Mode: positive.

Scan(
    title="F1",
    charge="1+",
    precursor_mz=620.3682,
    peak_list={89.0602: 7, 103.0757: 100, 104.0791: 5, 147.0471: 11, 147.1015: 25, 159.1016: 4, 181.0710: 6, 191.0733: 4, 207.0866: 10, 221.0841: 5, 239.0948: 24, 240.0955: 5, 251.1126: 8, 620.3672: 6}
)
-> No annotation. Retention time: 464 s.

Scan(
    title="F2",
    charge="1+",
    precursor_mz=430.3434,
    peak_list={83.0861: (22, "C6H11+"), 97.1016: (22, "C7H13+"), 123.0919: (30, "C7H11N2+"), 149.0710: (100, "C8H9N2O+"), 149.1073: (56, "C9H13N2+"), 167.1178: (50, "C9H15N2O+"), 175.0502: (59, "C9H7N2O2+"), 231.1125: (17, "C13H15N2O2+"), 245.1282: (20, "C14H17N2O2+"), 387.3366: (24, "C25H43N2O+ (loss of HNCO)"), 413.3156: (94, "C26H41N2O2+ (loss of NH3)"), 413.3513: 17, 414.3157: (37, "C25H40N3O2+ (loss of CH4)"), 430.3434: (53, "precursor")}
)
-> Tentative composition C26H44N3O2+. Retention time: 464 s.

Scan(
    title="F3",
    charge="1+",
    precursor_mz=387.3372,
    peak_list={83.0861: 1, 106.0654: (10, "C7H8N+"), 108.0684: 5, 111.0443: 1, 123.0918: (100, "C7H11N2+"), 124.0758: (11, "C7H10NO+"), 124.0953: 8, 149.0709: (8, "C8H9N2O+"), 155.0702: 10, 173.0808: 3, 191.1178: 1, 205.1334: 2, 217.1069: 2, 387.3366: (50, "precursor")}
)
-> C25H43N2O+; most likely C25H42N2O as [M+H]+. No structure assigned. Retention time: 472 s.

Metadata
Source: Homo sapiens
Instrument: Q Exactive
Preparation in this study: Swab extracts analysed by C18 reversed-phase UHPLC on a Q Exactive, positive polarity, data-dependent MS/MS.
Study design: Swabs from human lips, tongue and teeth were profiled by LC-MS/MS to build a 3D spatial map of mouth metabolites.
Material: mouth swab
Method: C18 RP-UHPLC, Q Exactive, positive mode
Dataset: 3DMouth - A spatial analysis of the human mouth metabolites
